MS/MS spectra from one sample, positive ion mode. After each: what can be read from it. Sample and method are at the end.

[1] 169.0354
[169.0356, 100] "C5H5N4O3+ precursor" | [141.0406, 23] "C4H5N4O2+ (loss of CO)" | [126.0298, 18] "C4H4N3O2+ (loss of HNCO)" | [152.0091, 7] | [151.0866, 4] | [98.0349, 3] "C3H4N3O+ (loss of C2HNO2)" | [70.0402, 2] | [99.0188, 2] "C3H3N2O2+ (loss of C2H2N2O)" | [109.0760, 1] | [144.0403, 1]
Call: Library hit: Uric acid; C5H4N4O3; [M+H]+; O=c1[nH]c(=O)c2[nH]c(=O)[nH]c2[nH]1. Class: Organoheterocyclic compounds > Imidazopyrimidines. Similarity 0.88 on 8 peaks. Retention 0.3 min.

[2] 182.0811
[136.0756, 100] "C8H10NO+ (loss of CH2O2)" | [165.0546, 41] "C9H9O3+ (loss of NH3)" | [123.0439, 37] "C7H7O2+ (loss of C2H5NO)" | [119.0491, 24] "C8H7O+ (loss of CH5NO2)" | [147.0439, 19] "C9H7O2+ (loss of H2O + NH3)" | [91.0541, 8] "C7H7+ (loss of C2H5NO3)" | [182.0808, 5] "C9H12NO3+ precursor" | [137.0791, 5] | [113.9636, 4] | [95.0491, 3] "C6H7O+ (loss of C3H5NO2)"
Call: Putatively Tyrosine (C9H11NO3, [M+H]+): NC(Cc1ccc(O)cc1)C(=O)O. Class: Organic acids and derivatives / Carboxylic acids and derivatives. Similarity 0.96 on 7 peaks. Retention 0.3 min.

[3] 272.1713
[272.1712, 100] "C11H22N5O3+ precursor" | [70.0654, 71] "C4H8N+ pyrrolinium (proline/pyrrolidine immonium)" | [175.1189, 36] "C6H15N4O2+ (*NC(CCCNC(=N)N)C(=O)O)" | [116.0705, 26] "C5H10NO2+" | [213.1232, 20] "C10H17N2O3+ (*CCCC(NC(=O)C1CCCN1)C(=O)O)" | [255.1447, 14] "C11H19N4O3+ (loss of NH3)" | [112.0868, 14] "C5H10N3+" | [60.0560, 12] | [157.1083, 9] "C6H13N4O+" | [254.1608, 8] "C11H20N5O2+ (loss of H2O)"
Call: Prolylarginine, C11H21N5O3, [M+H]+, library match (level 2). SMILES N1CCCC1C(=O)NC(CCCNC(=N)N)C(=O)O. Class: Carboxylic acids and derivatives. Retention 0.3 min.

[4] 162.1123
[162.1124, 100] "C7H16NO3+ precursor" | [103.0389, 27] "C4H7O3+ (loss of C3H9N)" | [60.0812, 18] "C3H10N+" | [102.0912, 7] "C5H12NO+ (loss of C2H4O2)" | [85.0284, 7] "C4H5O2+ (loss of C3H11NO)" | [144.0655, 6] | [98.0600, 5] "C5H8NO+ (loss of C2H8O2)" | [102.0549, 5] "C4H8NO2+ (loss of C3H8O)" | [74.0602, 3] "C3H8NO+ (loss of C4H8O2)" | [84.9598, 2]
Call: Ion formula C7H16NO3+; adduct and structure open. (p = 1.00). Retention 0.3 min.

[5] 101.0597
[55.0547, 100] "C4H7+ (loss of CH2O2)" | [56.0499, 48] | [101.0596, 42] "C5H9O2+ precursor" | [59.0495, 33] "C3H7O+ (loss of C2H2O)" | [83.0492, 20] "C5H7O+ (loss of H2O)" | [72.0810, 7] | [57.0533, 3] | [57.0339, 3] | [82.0652, 2] | [73.0649, 1]
Call: Ion formula C5H9O2+; adduct and structure open. May be an in-source fragment. (p = 1.00). Retention 0.3 min.

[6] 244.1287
[226.1189, 100] "C10H16N3O3+ (loss of H2O)" | [116.0705, 94] "C5H10NO2+" | [227.1026, 76] "C10H15N2O4+ (loss of NH3)" | [84.0444, 41] "C4H6NO+" | [84.0808, 38] "C5H10N+" | [83.0604, 35] "C4H7N2+" | [70.0654, 35] "C4H8N+" | [209.0921, 14] "C10H13N2O3+ (loss of H2O + NH3)" | [129.0658, 13] "C5H9N2O2+" | [181.0970, 12] "C9H13N2O2+ (loss of CH5NO2)"
Call: Ion formula C10H18N3O4+; adduct and structure open. Class: Carboxylic acids and derivatives. (p = 1.00). Retention 0.3 min.

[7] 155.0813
[137.0709, 100] "C7H9N2O+ (loss of H2O)" | [110.0712, 58] | [155.0814, 45] "C7H11N2O2+ precursor" | [95.0603, 43] "C5H7N2+ (loss of C2H4O2)" | [138.0912, 13] | [109.0760, 8] "C6H9N2+ (loss of CH2O2)" | [96.0443, 6] "C5H6NO+ (loss of C2H5NO)" | [138.0752, 4] | [84.0808, 3] | [70.0653, 3]
Call: C7H11N2O2+; most likely C7H10N2O2 as [M+H]+. No structure assigned. (p = 0.98). Retention 0.3 min.
Ranked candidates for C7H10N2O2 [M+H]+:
- 3-(1-methylimidazol-4-yl)propanoic acid, Cn1cnc(CCC(=O)O)c1 (13%)
- other (87%)

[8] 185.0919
[70.0654, 100] "C4H8N+" | [116.0705, 28] "C5H10NO2+ (loss of C3H3NO)" | [112.0868, 21] | [185.0919, 11] "C8H13N2O3+ precursor" | [167.0813, 6] "C8H11N2O2+ (loss of H2O)" | [149.0708, 5] "C8H9N2O+ (loss of 2 H2O)" | [167.1178, 4] | [71.0686, 4] | [139.0865, 4] "C7H11N2O+ (loss of CH2O2)" | [125.0709, 4]
Call: C8H13N2O3+; most likely C8H12N2O3 as [M+H]+. No structure assigned. (p = 0.76). Retention 0.3 min.
Ranked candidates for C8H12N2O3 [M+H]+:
- C=NCC(=O)N1CCCC1C(=O)O (in silico) (13%)
- C=C(N)C(=O)N1CCCC1C(=O)O (in silico) (4%)
- other (83%)

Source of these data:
Source: Homo sapiens
Mass spectrometer: Q Exactive
Study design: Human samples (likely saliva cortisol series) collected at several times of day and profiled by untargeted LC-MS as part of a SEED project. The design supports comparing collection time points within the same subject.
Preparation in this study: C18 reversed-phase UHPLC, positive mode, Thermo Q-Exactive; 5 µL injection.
Sample: method: C18 reversed-phase, positive mode, Q Exactive; time: 12:00
Dataset: SEED - - part 1 Jan 2018
Accession: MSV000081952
